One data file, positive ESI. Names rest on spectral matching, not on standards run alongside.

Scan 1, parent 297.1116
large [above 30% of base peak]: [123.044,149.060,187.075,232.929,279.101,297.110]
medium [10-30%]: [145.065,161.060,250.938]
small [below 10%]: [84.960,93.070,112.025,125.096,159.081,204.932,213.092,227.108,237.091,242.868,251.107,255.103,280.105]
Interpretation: No annotation. Elutes at 2.7 min.

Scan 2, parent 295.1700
large [above 30% of base peak]: [249.164 [C19H21+ loss of CH2O2],295.169 [C20H23O2+ (precursor)]]
medium [10-30%]: [209.133 [C16H17+ loss of C4H6O2],267.138 [C18H19O2+ loss of C2H4]]
small [below 10%]: [67.055,81.070 [C6H9+],99.093,100.084,119.085 [C9H11+],145.101 [C11H13+],149.097 [C10H13O+],205.101 [C16H13+ loss of C4H10O2],207.117 [C16H15+ loss of C4H8O2],231.036,250.168,277.143]
Interpretation: Composition C20H23O2+; not identified further. Elutes at 2.9 min.

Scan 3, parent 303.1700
large [above 30% of base peak]: [180.102 [C10H14NO2+]]
medium [10-30%]: [124.076 [C7H10NO+],257.129 [C15H17N2O2+ loss of C2H6O]]
small [below 10%]: [138.091,181.105,303.167]
Interpretation: Ion formula probably C17H23N2O3+. Elutes at 2.9 min.

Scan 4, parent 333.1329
large [above 30% of base peak]: [123.044 [C7H7O2+],149.060 [C9H9O2+],187.075 [C12H11O2+],279.101 [C18H15O3+ loss of 3 H2O],297.112 [C18H17O4+ loss of 2 H2O]]
medium [10-30%]: [145.065 [C10H9O+],161.060 [C10H9O2+],205.086 [C12H13O3+]]
small [below 10%]: [173.129,179.070 [C10H11O3+],251.107 [C17H15O2+ loss of CH6O4],255.102 [C16H15O3+ loss of C2H6O3],298.115]
Interpretation: Composition C18H21O6+; not identified further. Elutes at 2.7 min.

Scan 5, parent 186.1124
large [above 30% of base peak]: [126.091 [C7H12NO+ loss of C2H4O2]]
medium [10-30%]: [83.086 [C6H11+],186.112 [C9H16NO3+ (precursor)]]
small [below 10%]: [55.055,86.096,127.095]
Interpretation: Composition C9H16NO3+; not identified further. Elutes at 2.7 min.

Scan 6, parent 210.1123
large [above 30% of base peak]: [124.076 [C7H10NO+ loss of C4H6O2],164.107 [C10H14NO+ loss of CH2O2],210.112 [C11H16NO3+ (precursor)]]
medium [10-30%]: [192.102 [C11H14NO2+ loss of H2O]]
small [below 10%]: [63.977,67.055 [C5H7+],71.050 [C4H7O+],84.960,95.086 [C7H11+],96.081 [C6H10N+],97.065 [C6H9O+],123.081 [C8H11O+ loss of C3H5NO2],126.091 [C7H12NO+ loss of C4H4O2],128.951,149.096,150.092 [C9H12NO+ loss of C2H4O2],163.112,165.091 [C10H13O2+ loss of CH3NO],191.107]
Interpretation: C11H16NO3+; most likely C11H15NO3 as [M+H]+. No structure assigned. Elutes at 2.7 min.

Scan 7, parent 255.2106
large [above 30% of base peak]: [255.211 [C19H27+ (precursor)]]
medium [10-30%]: [145.101 [C11H13+],147.116 [C11H15+],159.117 [C12H15+ loss of C7H12],173.133 [C13H17+ loss of C6H10]]
small [below 10%]: [53.024,55.055 [C4H7+],81.070 [C6H9+],84.960,87.043,93.070 [C7H9+],95.085 [C7H11+],105.070 [C8H9+],107.085 [C8H11+],109.101 [C8H13+],119.086 [C9H11+],121.101 [C9H13+],131.085 [C10H11+],133.101 [C10H13+],135.117 [C10H15+],171.117 [C13H15+ loss of C6H12],176.939,187.148 [C14H19+ loss of C5H8],199.149 [C15H19+ loss of C4H8],201.163,204.934,232.929,250.939]
Interpretation: Composition C19H27+; not identified further. Likely class: Steroids and steroid derivatives. Elutes at 2.9 min.

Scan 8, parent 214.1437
large [above 30% of base peak]: [83.086 [C6H11+],126.091 [C7H12NO+ loss of C4H8O2]]
medium [10-30%]: [55.055 [C4H7+],72.081 [C4H10N+],86.097 [C5H12N+],95.086 [C7H11+],97.065 [C6H9O+],149.940,156.081,196.132,214.143 [C11H20NO3+ (precursor)]]
small [below 10%]: [67.055 [C5H7+],71.050 [C4H7O+],81.070,97.101 [C7H13+],125.097,127.095,131.930,141.000,187.124,195.138]
Interpretation: Composition C11H20NO3+; not identified further. Elutes at 2.8 min.

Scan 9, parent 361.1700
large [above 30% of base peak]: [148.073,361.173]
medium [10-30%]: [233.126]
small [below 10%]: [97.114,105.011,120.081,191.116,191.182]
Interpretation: Unassigned. Elutes at 2.9 min.

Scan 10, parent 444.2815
large [above 30% of base peak]: [86.097 [C5H12N+],89.071 [C3H9N2O+],183.076 [C8H11N2O3+],200.103 [C8H14N3O3+],403.210]
medium [10-30%]: [245.186 [C12H25N2O3+]]
small [below 10%]: [66.991,70.065 [C4H8N+],72.081 [C4H10N+],79.091,79.868,123.977,166.050 [C8H8NO3+],184.037,201.107,204.157,313.187 [C14H25N4O4+]]
Interpretation: C20H38N5O6+; most likely C20H37N5O6 as [M+H]+. No structure assigned. Elutes at 2.7 min.
Possible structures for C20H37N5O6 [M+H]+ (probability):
  0.07 CC(C)CC(NC(=O)C(CC(C)C)NC(=O)C(CCC(N)=O)NC(=O)C(C)N)C(=O)O (in silico)
  0.03 CCC(C)C(NC(=O)C(CC(C)C)NC(=O)C(CCC(N)=O)NC(=O)C(C)N)C(=O)O (in silico)
  0.90 none of these

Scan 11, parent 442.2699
large [above 30% of base peak]: [72.081 [C4H10N+],206.118 [C12H16NO2+],442.270 [C25H36N3O4+ (precursor)]]
medium [10-30%]: [107.049 [C7H7O+],205.133 [C12H17N2O+]]
small [below 10%]: [149.060 [C9H9O2+],207.121,220.133 [C13H18NO2+],276.208 [C16H26N3O+],277.190,294.218 [C16H28N3O2+],425.243 [C25H33N2O4+ loss of NH3]]
Interpretation: C25H36N3O4+; most likely C25H35N3O4 as [M+H]+. No structure assigned. Likely class: Phenols. Elutes at 2.8 min.
Possible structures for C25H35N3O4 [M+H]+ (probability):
  0.17 NCCCCN(CCCNC(=O)CCc1ccc(O)cc1)C(=O)CCc1ccc(O)cc1 (in silico)
  0.03 O=C(CCc1ccc(O)cc1)NCCCCNCCCNC(=O)CCc1ccc(O)cc1 (in silico)
  0.80 none of these

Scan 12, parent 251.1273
large [above 30% of base peak]: [149.096 [C10H13O+],191.107 [C12H15O2+ loss of C2H4O2],193.086 [C11H13O3+ loss of C3H6O],251.126 [C14H19O4+ (precursor)]]
medium [10-30%]: [123.081 [C8H11O+],195.115,205.123 [C13H17O2+ loss of CH2O2]]
small [below 10%]: [55.996,71.049 [C4H7O+],84.960,93.070 [C7H9+],95.086 [C7H11+],102.913,105.070 [C8H9+],121.065 [C8H9O+],145.101 [C11H13+],150.129,151.076 [C9H11O2+],187.112 [C13H15O+ loss of CH2O2 + H2O],209.134,232.929,233.116]
Interpretation: C14H19O4+; most likely C14H18O4 as [M+H]+. No structure assigned. Elutes at 2.9 min.

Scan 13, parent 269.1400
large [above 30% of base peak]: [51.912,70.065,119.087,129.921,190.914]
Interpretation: Not annotated. Elutes at 2.6 min.

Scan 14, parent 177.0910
large [above 30% of base peak]: [131.086 [C10H11+ loss of CH2O2],149.096 [C10H13O+ loss of CO],159.081 [C11H11O+ loss of H2O],177.091 [C11H13O2+ (precursor)]]
medium [10-30%]: [93.070 [C7H9+ loss of C4H4O2],95.049 [C6H7O+ loss of C5H6O],117.070 [C9H9+ loss of C2H4O2]]
small [below 10%]: [55.018,67.055 [C5H7+],79.054 [C6H7+ loss of C5H6O2],83.049 [C5H7O+ loss of C6H6O],88.022,91.054 [C7H7+ loss of C4H6O2],105.070 [C8H9+ loss of C3H4O2],107.049 [C7H7O+ loss of C4H6O],107.086 [C8H11+ loss of C3H2O2],111.044 [C6H7O2+ loss of C5H6],119.049 [C8H7O+ loss of C3H6O],121.065 [C8H9O+ loss of C3H4O],121.101 [C9H13+ loss of C2O2],128.951,132.089,133.065 [C9H9O+ loss of C2H4O],135.080 [C9H11O+ loss of C2H2O],135.945,141.070]
Interpretation: C11H13O2+; most likely C11H12O2 as [M+H]+. No structure assigned. Elutes at 2.6 min.
Possible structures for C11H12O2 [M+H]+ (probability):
  0.06 tetracyclo[6.3.0.02,6.05,9]undecane-3,11-dione, O=C1CC2C3CC(=O)C4C3CC2C14
  0.04 2,3a,5,6,7,7a-hexahydro-1H-cyclopenta[a]pentalene-3,4-dione, O=C1CCC2=C1C1C(=O)CCC1C2
  0.90 none of these

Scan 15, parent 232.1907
large [above 30% of base peak]: [112.076 [C6H10NO+],214.181 [C12H24NO2+ loss of H2O],232.191 [C12H26NO3+ (precursor)]]
medium [10-30%]: [55.055 [C4H7+],72.081 [C4H10N+],83.086 [C6H11+],84.081 [C5H10N+],101.060 [C5H9O2+],114.128 [C7H16N+],196.171]
small [below 10%]: [60.945,69.070 [C5H9+],84.089,84.960,86.061 [C4H8NO+],88.076 [C4H10NO+],100.076 [C5H10NO+],111.081 [C7H11O+],130.087 [C6H12NO2+],153.926,158.929,159.118,174.012,175.097,176.939,204.934]
Interpretation: C12H26NO3+; most likely C12H25NO3 as [M+H]+. No structure assigned. Elutes at 2.7 min.

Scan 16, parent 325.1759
large [above 30% of base peak]: [126.091 [C7H12NO+]]
medium [10-30%]: [55.055 [C4H7+],83.086 [C6H11+],164.071 [C9H10NO2+],182.081 [C9H12NO3+]]
small [below 10%]: [136.076 [C8H10NO+],137.060 [C8H9O2+],165.055 [C9H9O3+],183.065 [C9H11O4+],200.092 [C9H14NO4+],308.151]
Interpretation: Ion formula probably C16H25N2O5+. Elutes at 2.9 min.

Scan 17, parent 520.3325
large [above 30% of base peak]: [89.060 [C4H9O2+ (*CCOCCO)],133.086 [C6H13O3+ (*CCOCCOCCO)]]
medium [10-30%]: [177.112 [C8H17O4+ (*CCOCCOCCOCCO)]]
small [below 10%]: [87.044 [C4H7O2+],503.307 [C22H47O12+ loss of NH3]]
Interpretation: [M+NH4]+ of undecaethylene glycol (C22H46O12); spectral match. OCCOCCOCCOCCOCCOCCOCCOCCOCCOCCOCCO. Belongs to Organic oxygen compounds > Organooxygen compounds. Elutes at 2.9 min.

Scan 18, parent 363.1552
large [above 30% of base peak]: [152.071 [C8H10NO2+],166.086 [C9H12NO2+],194.081 [C10H12NO3+]]
medium [10-30%]: [275.140 [C15H19N2O3+ loss of C3H4O3],345.144 [C18H21N2O5+ loss of H2O],363.152 [C18H23N2O6+ (precursor)]]
small [below 10%]: [122.097,124.076,168.066,182.081,195.085,303.134 [C16H19N2O4+ loss of C2H4O2],317.149 [C17H21N2O4+ loss of CH2O2],335.160]
Interpretation: Ion formula probably C18H23N2O6+. Elutes at 2.9 min.

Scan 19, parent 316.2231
large [above 30% of base peak]: [86.097 [C5H12N+],157.134 [C8H17N2O+]]
medium [10-30%]: [185.129 [C9H17N2O2+]]
small [below 10%]: [72.081,84.081,132.102 [C6H14NO2+],156.139 [C9H18NO+],175.074,309.178]
Interpretation: C15H30N3O4+; most likely C15H29N3O4 as [M+H]+. No structure assigned. Elutes at 2.6 min.
Possible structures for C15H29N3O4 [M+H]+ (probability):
  0.08 Ala-Ile-Ile, CCC(C)C(NC(=O)C(NC(=O)C(C)N)C(C)CC)C(=O)O
  0.06 Ala-Ile-Leu, CCC(C)C(NC(=O)C(C)N)C(=O)NC(CC(C)C)C(=O)O
  0.05 Ala-Leu-Ile, CCC(C)C(NC(=O)C(CC(C)C)NC(=O)C(C)N)C(=O)O
  0.03 Ala-Leu-Leu, CC(C)CC(NC(=O)C(CC(C)C)NC(=O)C(C)N)C(=O)O
  0.78 none of these

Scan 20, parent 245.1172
large [above 30% of base peak]: [172.088 [C12H12O+•],245.116 [C15H17O3+ (precursor)]]
medium [10-30%]: [86.097,121.102 [C9H13+],185.096 [C13H13O+ loss of C2H4O2],230.094 [C14H14O3+•]]
small [below 10%]: [145.102,173.092,199.149,200.165,227.108]
Interpretation: Level 4: C15H17O3+. Elutes at 2.8 min.

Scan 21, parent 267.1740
large [above 30% of base peak]: [249.165 [C19H21+ loss of H2O],267.176 [C19H23O+ (precursor)]]
medium [10-30%]: [207.117 [C16H15+ loss of C3H8O]]
small [below 10%]: [73.095,75.903,107.086 [C8H11+],119.086 [C9H11+],147.081 [C10H11O+],161.849,194.773,203.107,205.102 [C16H13+ loss of C3H10O],208.124,219.116 [C17H15+ loss of C2H8O],220.126 [C17H16+•],221.132 [C17H17+ loss of C2H6O],234.140,249.114]
Interpretation: Composition C19H23O+; not identified further. Elutes at 2.9 min.

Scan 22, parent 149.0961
large [above 30% of base peak]: [93.070 [C7H9+ loss of C3H4O],149.096 [C10H13O+ (precursor)]]
medium [10-30%]: [55.018 [C3H3O+ loss of C7H10],79.054 [C6H7+ loss of C4H6O],89.940,105.070 [C8H9+ loss of C2H4O],107.086 [C8H11+ loss of C2H2O],107.951,121.101 [C9H13+ loss of CO],130.966,131.086 [C10H11+ loss of H2O]]
small [below 10%]: [71.929,72.937,90.903,91.054 [C7H7+ loss of C3H6O],94.073,107.049 [C7H7O+ loss of C3H6],113.964,119.086,121.028,121.065 [C8H9O+ loss of C2H4],125.961]
Interpretation: Composition C10H13O+; not identified further. Elutes at 2.6 min.

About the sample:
Organism or sample type: Rattus norvegicus
Acquired on: Q Exactive
Preparation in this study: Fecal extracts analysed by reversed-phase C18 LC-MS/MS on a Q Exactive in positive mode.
Run details: setting: normal light-dark cycle; material: feces; treatment: control diet
Project: ONR Primary - Rat - fecal
Keywords: ONR, Stool, metabolomics, sleep, GNPS
